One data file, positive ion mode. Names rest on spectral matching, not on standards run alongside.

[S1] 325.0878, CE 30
57.0707,6.1% C4H9+ | 70.0658,3.1% | 72.0814,4.5% C4H10N+ | 85.0653,7.8% C5H9O+ | 110.0714,3.2% | 116.0707,2.9% | 118.0864,4.1% C5H12NO2+ | 120.0114,6.8% C3H6NO2S+ | 120.9955,4.1% C3H5O3S+ | 122.0271,24.6% C3H8NO2S+ | 148.1030,6.4% | 151.9833,16.7% C3H6NO2S2+ | 153.9988,5.3% C3H8NO2S2+ | 158.0632,27.1% C7H12NOS+ | 177.9989,3.1% | 180.0145,3.0% | 194.1084,14.3% | 194.1283,4.5% | 195.0255,3.8% | 195.1125,7.4% C10H15N2O2+ | 204.0686,100.0% C8H14NO3S+ | 205.0721,9.3% | 206.0842,22.7% C8H16NO3S+ | 238.1181,5.6% | 241.0307,25.2% C6H13N2O4S2+ (C5H8O lost) | 279.0825,3.3% | 308.1719,3.4% | 325.0871,2.8% C11H21N2O5S2+ (precursor)
Assignment: Likely formula C11H20N2O5S2 ([M+H]+, ion C11H21N2O5S2+). Likely class: Carboxylic acids and derivatives. tR 373 s.
Candidates for C11H20N2O5S2 [M+H]+, with the chance of each: CCCCC(=O)NC(CSSCC(N)C(=O)O)C(=O)O (in silico) 0.22; not listed 0.78

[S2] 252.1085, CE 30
110.0714,20.6% C5H8N3+ | 165.0770,2.1% | 179.0925,2.6% | 189.0768,5.6% C9H9N4O+ (CH5NO2 lost) | 190.0609,13.2% C9H8N3O2+ (CH6N2O lost) | 193.0718,4.0% | 207.0873,7.2% C9H11N4O2+ (CH3NO lost) | 217.0717,16.0% C10H9N4O2+ (H2O + NH3 lost) | 218.0557,5.6% | 224.1138,3.6% | 235.0821,100.0% C10H11N4O3+ (NH3 lost) | 235.1183,6.0% | 236.0859,10.4% | 252.1086,44.9% C10H14N5O3+ (precursor)
Assignment: Likely formula C10H13N5O3 ([M+H]+, ion C10H14N5O3+). Likely class: Carboxylic acids and derivatives. tR 371 s.
Candidates, with the chance of each: NC(=O)CC1NC(=O)C(Cc2cnc[nH]2)NC1=O as [M+H]+ (in silico) 0.20; Asparaginyl-Histidine, NC(=O)CC(N)C(=O)NC(Cc1c[nH]cn1)C(=O)O as [M+H-H2O]+ 0.04; not listed 0.76

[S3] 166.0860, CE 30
120.0808,100.0% C8H10N+ (CH2O2 lost) | 121.0841,9.3% | 131.0491,3.7% C9H7O+ (H2O + NH3 lost) | 164.0565,2.7% | 166.0860,6.6% C9H12NO2+ (precursor)
Assignment: C9H11NO2, seen as [M+H]+. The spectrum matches Phenylalanine, NC(Cc1ccccc1)C(=O)O (MSI level 2). (Organic acids and derivatives / Carboxylic acids and derivatives). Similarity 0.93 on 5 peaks. tR 364 s.

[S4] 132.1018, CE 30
69.0706,5.6% C5H9+ (CH5NO2 lost) | 84.0449,2.3% | 85.0846,2.3% | 86.0969,100.0% C5H12N+ (CH2O2 lost) | 87.0267,3.5% | 87.1002,6.2% | 132.1018,3.0% C6H14NO2+ (precursor)
Assignment: Likely formula C6H13NO2 ([M+H]+, ion C6H14NO2+). Likely class: Carboxylic acids and derivatives. tR 376 s.
Candidates for C6H13NO2 [M+H]+, with the chance of each: Leucine, CC(C)CC(N)C(=O)O 0.31; Isoleucine, CCC(C)C(N)C(=O)O 0.05; not listed 0.64

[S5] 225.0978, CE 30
70.0659,2.7% C4H8N+ | 83.0609,4.3% C4H7N2+ | 84.0449,2.6% C4H6NO+ | 84.0813,2.5% C5H10N+ | 89.0424,5.5% | 92.0621,2.8% | 110.0715,12.1% C5H8N3+ | 116.0707,3.2% C5H10NO2+ | 122.0713,2.7% C6H8N3+ | 132.0807,6.5% | 148.0425,2.6% | 150.0661,2.3% C7H8N3O+ (C2H5NO2 lost) | 152.0817,8.4% C7H10N3O+ (C2H3NO2 lost) | 163.0500,2.9% C8H7N2O2+ (CH6N2O lost) | 166.0611,6.9% C7H8N3O2+ (C2H5NO lost) | 167.0926,13.2% C7H11N4O+ (C2H2O2 lost) | 178.0861,18.6% | 179.0926,31.0% C8H11N4O+ (CH2O2 lost) | 179.1177,3.0% | 180.0767,4.1% C8H10N3O2+ (CH3NO lost) | 180.0957,2.5% | 195.0874,20.2% C8H11N4O2+ (CH2O lost) | 197.1031,13.6% C8H13N4O2+ (CO lost) | 207.0874,38.9% C9H11N4O2+ (H2O lost) | 208.0714,6.9% C9H10N3O3+ (NH3 lost) | 208.0901,2.9% | 223.1807,2.6% | 225.0979,100.0% C9H13N4O3+ (precursor)
Assignment: Likely formula C9H12N4O3 ([M+H]+, ion C9H13N4O3+). tR 368 s.
Candidates for C9H12N4O3 [M+H]+, with the chance of each: O=C1NC(Cc2cnc[nH]2)C(=O)NC1CO (in silico) 0.15; not listed 0.85

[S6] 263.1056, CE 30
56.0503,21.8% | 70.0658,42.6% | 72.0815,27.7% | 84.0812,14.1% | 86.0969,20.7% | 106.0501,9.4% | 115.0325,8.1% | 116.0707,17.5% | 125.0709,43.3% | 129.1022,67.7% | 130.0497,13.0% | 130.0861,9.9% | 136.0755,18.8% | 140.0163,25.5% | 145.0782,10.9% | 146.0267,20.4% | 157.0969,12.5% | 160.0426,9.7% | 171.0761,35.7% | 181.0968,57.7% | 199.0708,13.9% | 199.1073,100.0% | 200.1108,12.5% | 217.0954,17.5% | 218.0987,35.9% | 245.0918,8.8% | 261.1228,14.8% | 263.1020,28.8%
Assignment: No annotation. tR 377 s.

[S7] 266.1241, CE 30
110.0714,28.2% C5H8N3+ | 166.0609,9.0% C7H8N3O2+ | 176.0816,15.6% C9H10N3O+ (C2H6N2O2 lost) | 204.0765,9.1% C10H10N3O2+ (CH6N2O lost) | 220.1190,19.6% C10H14N5O+ (CH2O2 lost) | 221.1029,71.0% C10H13N4O2+ (CH3NO lost) | 222.1068,8.5% | 231.0872,2.7% | 248.1137,19.9% C11H14N5O2+ (H2O lost) | 249.0977,100.0% C11H13N4O3+ (NH3 lost) | 249.1182,2.2% | 250.1014,12.3% | 266.1242,13.3% C11H16N5O3+ (precursor)
Assignment: Likely formula C11H15N5O3 ([M+H]+, ion C11H16N5O3+). Likely class: Carboxylic acids and derivatives. tR 373 s.
Candidates, with the chance of each: NC(=O)CCC1NC(=O)C(Cc2cnc[nH]2)NC1=O as [M+H]+ (in silico) 0.19; glutaminylhistidine, NC(=O)CCC(N)C(=O)NC(Cc1cnc[nH]1)C(=O)O as [M+H-H2O]+ 0.04; not listed 0.77

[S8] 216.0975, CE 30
60.0452,10.6% C2H6NO+ | 70.0658,2.7% | 84.0448,4.5% C4H6NO+ | 116.0707,4.5% C5H10NO2+ | 126.0549,28.4% C6H8NO2+ (C2H6N2O2 lost) | 127.0582,2.2% | 141.0002,5.8% | 144.0806,45.5% | 154.0496,7.0% C7H8NO3+ (CH6N2O lost) | 158.0269,3.4% | 169.0606,3.2% | 171.0761,26.0% C7H11N2O3+ (CH3NO lost) | 172.0794,2.2% | 181.0606,3.8% | 199.0710,100.0% C8H11N2O4+ (NH3 lost) | 200.0745,8.9%
Assignment: Ion formula C8H14N3O4+; adduct and structure open. Likely class: Carboxylic acids and derivatives. tR 372 s.

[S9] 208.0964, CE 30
70.0658,19.5% C4H8N+ | 72.0815,2.7% | 74.0244,2.9% | 74.0792,2.8% | 87.0446,3.2% | 90.0554,3.1% | 92.0621,3.3% | 94.0655,16.0% C6H8N+ | 115.0868,2.6% | 116.0707,6.2% C5H10NO2+ (C6H4O lost) | 120.0389,2.9% | 120.0445,2.6% | 120.0808,4.9% C8H10N+ (C3H4O3 lost) | 136.0755,14.9% C8H10NO+ (C3H4O2 lost) | 144.1203,14.0% | 145.0646,14.4% C10H9O+ (CH5NO2 lost) | 145.1053,2.7% | 146.0454,5.0% | 146.0598,7.5% C9H8NO+ (C2H6O2 lost) | 150.0549,3.6% | 162.0911,100.0% C10H12NO+ (CH2O2 lost) | 163.0945,9.8% | 174.0548,4.4% C10H8NO2+ (CH6O lost) | 179.0923,6.8% | 181.0968,3.4% | 191.1016,2.8% | 192.0652,8.7% C10H10NO3+ (CH4 lost) | 208.0965,80.0% C11H14NO3+ (precursor)
Assignment: Likely formula C11H13NO3 ([M+H]+, ion C11H14NO3+). tR 362 s.

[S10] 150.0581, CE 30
56.0503,57.6% C3H6N+ (C2H6O2S lost) | 57.0536,2.2% | 61.0114,16.0% C2H5S+ (C3H7NO2 lost) | 74.0243,4.8% C2H4NO2+ (C3H8S lost) | 74.0607,5.2% C3H8NO+ (C2H4OS lost) | 87.0267,4.4% C4H7S+ (CH5NO2 lost) | 102.0375,5.9% | 102.0552,24.1% C4H8NO2+ (CH4S lost) | 104.0531,100.0% C4H10NS+ (CH2O2 lost) | 105.0564,7.3% | 133.0316,62.5% C5H9O2S+ (NH3 lost) | 134.0350,4.6% | 148.0425,3.7% | 150.0581,16.5% C5H12NO2S+ (precursor)
Assignment: [M+H]+ of Methionine (C5H11NO2S); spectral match. CSCCC(N)C(=O)O. (Organic acids and derivatives > Carboxylic acids and derivatives). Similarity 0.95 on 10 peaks. tR 374 s.

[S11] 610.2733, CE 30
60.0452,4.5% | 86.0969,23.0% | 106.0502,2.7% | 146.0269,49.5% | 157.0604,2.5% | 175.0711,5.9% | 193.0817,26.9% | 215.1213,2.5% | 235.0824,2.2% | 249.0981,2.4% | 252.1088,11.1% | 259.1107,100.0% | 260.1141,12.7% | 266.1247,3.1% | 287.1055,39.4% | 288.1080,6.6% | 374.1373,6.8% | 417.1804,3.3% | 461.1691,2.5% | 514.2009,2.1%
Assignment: Not annotated. tR 366 s.

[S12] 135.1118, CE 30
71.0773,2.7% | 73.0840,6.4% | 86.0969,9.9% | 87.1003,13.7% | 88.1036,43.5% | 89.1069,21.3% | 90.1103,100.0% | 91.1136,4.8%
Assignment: Unknown. tR 365 s.

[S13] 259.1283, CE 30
70.0658,52.4% C4H8N+ | 84.0813,94.2% C5H10N+ | 86.0969,42.6% C5H12N+ | 97.0764,34.5% C5H9N2+ | 115.0867,60.8% C5H11N2O+ | 125.0710,9.7% C6H9N2O+ | 129.0658,8.3% C5H9N2O2+ | 129.1023,10.0% C6H13N2O+ | 130.0862,19.2% C6H12NO2+ | 132.0113,47.1% | 136.0755,19.8% C8H10NO+ | 137.0708,10.4% C7H9N2O+ | 140.0163,41.4% | 144.0805,8.1% C10H10N+ | 146.0269,30.3% | 147.1126,52.1% C6H15N2O2+ | 165.1021,9.2% C9H13N2O+ (C2H6O4 lost) | 178.0861,10.7% C10H12NO2+ (CH7NO3 lost) | 195.1127,17.7% C10H15N2O2+ (CH2O2 + H2O lost) | 197.1646,16.6% | 211.0748,9.2% | 211.1069,7.6% C10H15N2O3+ (CH4O2 lost) | 213.1230,100.0% C10H17N2O3+ (CH2O2 lost) | 214.1266,12.5% | 223.1073,15.1% C11H15N2O3+ (2 H2O lost) | 232.0714,21.3% | 241.1178,8.7% C11H17N2O4+ (H2O lost) | 259.1286,77.1% C11H19N2O5+ (precursor)
Assignment: Likely formula C11H18N2O5 ([M+H]+, ion C11H19N2O5+). Likely class: Carboxylic acids and derivatives. tR 369 s.

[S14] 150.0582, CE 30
56.0503,55.4% C3H6N+ (C2H6O2S lost) | 61.0114,17.5% C2H5S+ (C3H7NO2 lost) | 72.0814,4.5% | 74.0243,20.8% C2H4NO2+ (C3H8S lost) | 74.0607,4.4% C3H8NO+ (C2H4OS lost) | 74.0882,3.1% | 75.0276,3.1% | 75.0915,3.1% | 78.9676,3.3% | 84.0812,2.1% | 87.0267,5.1% C4H7S+ (CH5NO2 lost) | 89.0980,4.4% | 102.0285,4.3% | 102.0374,4.3% | 102.0552,23.1% C4H8NO2+ (CH4S lost) | 103.0545,4.6% | 104.0531,100.0% C4H10NS+ (CH2O2 lost) | 105.0564,7.2% | 107.0493,3.3% | 133.0317,62.5% C5H9O2S+ (NH3 lost) | 134.0350,5.4% | 148.0428,3.1% | 148.0968,2.6% | 150.0583,15.7% C5H12NO2S+ (precursor)
Assignment: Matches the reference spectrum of Methionine. Formula C5H11NO2S, ion [M+H]+, structure CSCCC(N)C(=O)O. Belongs to Carboxylic acids and derivatives. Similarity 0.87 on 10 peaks. tR 363 s.

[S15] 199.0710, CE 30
60.0452,52.8% C2H6NO+ | 70.0658,3.6% | 84.0449,33.6% C4H6NO+ | 86.0969,5.2% | 95.0607,3.0% | 98.0604,6.5% C5H8NO+ | 110.0715,64.2% | 120.0389,30.9% | 122.0346,3.5% | 125.0710,4.3% C6H9N2O+ (C2H2O3 lost) | 126.0550,100.0% C6H8NO2+ (C2H3NO2 lost) | 127.0582,6.6% | 138.0918,6.3% | 141.0656,4.4% C6H9N2O2+ (C2H2O2 lost) | 152.0817,14.3% | 153.0657,8.8% C7H9N2O2+ (CH2O2 lost) | 153.1109,4.1% | 154.0497,16.3% C7H8NO3+ (CH3NO lost) | 154.0884,31.3% | 154.1588,16.9% | 156.0766,43.8% | 169.0606,8.6% C7H9N2O3+ (CH2O lost) | 171.0762,55.1% C7H11N2O3+ (CO lost) | 172.0796,4.5% | 181.0605,19.0% C8H9N2O3+ (H2O lost) | 182.0833,5.6% | 182.1089,3.0% | 199.0711,48.8% C8H11N2O4+ (precursor)
Assignment: Ion formula C8H11N2O4+; adduct and structure open. tR 367 s.

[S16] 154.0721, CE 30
110.0715,3.1% | 125.0709,2.2% | 126.0774,64.1% | 127.0807,2.4% | 136.0616,21.1% C5H6N5+ (H2O lost) | 137.0455,1.5% C5H5N4O+ (NH3 lost) | 152.0567,1.7% | 154.0721,100.0% C5H8N5O+ (precursor)
Assignment: [M+H]+ of C5H7N5O; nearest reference Nc1ncnc(N)c1NC=O, or a close isomer. Belongs to Organoheterocyclic compounds / Diazines. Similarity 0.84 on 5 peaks. tR 359 s.

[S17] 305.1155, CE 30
84.0813,3.3% | 86.0969,9.6% C5H12N+ | 91.0498,2.7% | 91.1136,2.4% | 100.0218,7.6% C4H6NS+ | 105.0008,2.6% | 124.0758,2.6% | 129.1022,2.4% | 132.1018,4.3% C6H14NO2+ | 138.1218,2.8% | 145.0782,3.6% | 146.0268,100.0% C5H8NO2S+ | 147.0303,4.6% | 151.1252,10.5% | 155.1176,2.4% | 180.1016,11.7% C10H14NO2+ | 181.1050,2.2% | 183.1126,2.6% | 200.0372,4.2% C8H10NO3S+ | 201.1230,5.6% C9H17N2O3+ | 241.1750,6.7% | 259.1107,3.2% | 270.1733,7.0% | 288.1838,7.9% | 305.1156,2.7% C12H21N2O5S+ (precursor)
Assignment: Likely formula C12H20N2O5S ([M+H]+, ion C12H21N2O5S+). Likely class: Carboxylic acids and derivatives. tR 372 s.

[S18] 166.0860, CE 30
74.0243,4.0% | 74.0791,2.1% | 100.0218,2.0% | 102.0285,8.3% | 120.0808,100.0% C8H10N+ (CH2O2 lost) | 120.1115,5.3% | 121.0841,9.1% | 131.0491,3.2% C9H7O+ (H2O + NH3 lost) | 148.0335,3.3% | 149.0595,2.3% C9H9O2+ (NH3 lost) | 166.0860,8.4% C9H12NO2+ (precursor)
Assignment: [M+H]+ of Phenylalanine (C9H11NO2); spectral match. NC(Cc1ccccc1)C(=O)O. Compound class: Organic acids and derivatives > Carboxylic acids and derivatives. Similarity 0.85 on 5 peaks. tR 376 s.

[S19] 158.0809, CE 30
53.0395,14.5% C4H5+ | 56.0503,4.3% C3H6N+ | 70.0659,19.1% C4H8N+ (C3H4O3 lost) | 72.0815,27.4% C4H10N+ (C3H2O3 lost) | 84.0813,7.5% C5H10N+ (C2H2O3 lost) | 85.0766,4.3% | 86.0970,4.6% C5H12N+ (C2O3 lost) | 89.1078,7.5% | 95.0495,13.4% C6H7O+ (CH5NO2 lost) | 98.0604,67.2% C5H8NO+ (C2H4O2 lost) | 99.0444,4.6% C5H7O2+ (C2H5NO lost) | 99.0637,4.3% | 105.0450,10.4% | 110.0716,4.0% | 111.0555,21.0% | 111.0918,8.6% | 112.0759,21.1% C6H10NO+ (CH2O2 lost) | 112.1122,13.7% | 113.0710,4.0% | 113.1075,7.9% | 116.0707,100.0% C5H10NO2+ (C2H2O lost) | 117.0739,5.0% | 118.0652,3.7% | 130.0651,20.5% | 140.0705,3.5% | 141.0003,24.9% | 141.0644,4.6% | 158.0811,46.9% C7H12NO3+ (precursor)
Assignment: Ion formula C7H12NO3+; adduct and structure open. tR 368 s.

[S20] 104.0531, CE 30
56.0503,49.3% C3H6N+ (CH4S lost) | 57.0537,2.2% | 58.0660,5.8% C3H8N+ (CH2S lost) | 61.0114,100.0% C2H5S+ (C2H5N lost) | 62.0148,4.3% | 74.0065,7.3% C2H4NS+ (C2H6 lost) | 74.0243,2.2% | 102.0375,9.6% | 102.0552,2.1% | 102.1280,4.8% | 104.0530,2.0% C4H10NS+ (precursor)
Assignment: Likely formula C4H9NS ([M+H]+, ion C4H10NS+). tR 380 s.

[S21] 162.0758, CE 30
56.0503,6.6% C3H6N+ | 58.0659,5.7% C3H8N+ | 60.0816,14.6% C3H10N+ | 70.0294,13.5% C3H4NO+ (C3H8O3 lost) | 70.0658,12.1% C4H8N+ (C2H4O4 lost) | 72.0815,4.9% C4H10N+ (C2H2O4 lost) | 74.0607,52.0% C3H8NO+ (C3H4O3 lost) | 84.0449,5.3% C4H6NO+ (C2H6O3 lost) | 84.0813,6.4% C5H10N+ (CH2O4 lost) | 86.9904,5.0% | 91.1144,5.0% | 98.0604,24.0% C5H8NO+ (CH2O2 + H2O lost) | 100.0219,32.8% | 101.0600,18.5% C5H9O2+ (CH3NO2 lost) | 102.0552,100.0% C4H8NO2+ (C2H4O2 lost) | 103.0585,5.0% | 105.0007,9.3% | 114.0374,8.4% | 116.0166,43.8% | 116.0707,63.9% C5H10NO2+ (CH2O2 lost) | 117.0473,9.0% | 120.0656,86.8% C4H10NO3+ (C2H2O lost) | 144.0653,40.4% C6H10NO3+ (H2O lost) | 146.0268,14.3% | 160.0426,6.1% | 160.0969,7.3% | 160.1330,86.6% | 162.0759,6.5% C6H12NO4+ (precursor)
Assignment: Likely formula C6H11NO4 ([M+H]+, ion C6H12NO4+). Likely class: Carboxylic acids and derivatives. tR 372 s.

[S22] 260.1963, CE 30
70.0658,36.5% C4H8N+ | 84.0449,6.4% C4H6NO+ | 84.0813,81.9% C5H10N+ | 85.0846,5.5% | 86.0969,76.5% C5H12N+ | 97.0764,13.0% C5H9N2+ | 107.0494,5.4% C7H7O+ | 115.0867,31.2% C5H11N2O+ | 125.0709,21.2% C6H9N2O+ | 129.1022,17.9% C6H13N2O+ | 130.0498,21.6% C5H8NO3+ | 130.0862,35.1% C6H12NO2+ | 132.0113,13.6% | 136.0756,20.3% C8H10NO+ | 139.0863,7.3% C7H11N2O+ | 140.0163,34.4% | 146.0269,11.8% | 147.1126,100.0% C6H15N2O2+ | 148.1158,6.4% | 178.0859,5.1% | 195.1126,7.3% | 197.1645,33.4% C11H21N2O+ (CH5NO2 lost) | 199.0709,20.2% | 213.1230,39.2% | 214.1271,4.2% | 223.1073,7.2% | 232.0712,25.7% | 260.1963,39.1% C12H26N3O3+ (precursor)
Assignment: Likely formula C12H25N3O3 ([M+H]+, ion C12H26N3O3+). Likely class: Carboxylic acids and derivatives. tR 379 s.

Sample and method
Sample origin: Mus musculus gut microbiota
Mass spectrometer: Thermo Q Exactive Orbitrap
Dose: 4 g/L
Material: culture medium of fecal microbiota
Time: 24 h
Method: HILIC positive mode
Treatment: 13C-inulin
Sample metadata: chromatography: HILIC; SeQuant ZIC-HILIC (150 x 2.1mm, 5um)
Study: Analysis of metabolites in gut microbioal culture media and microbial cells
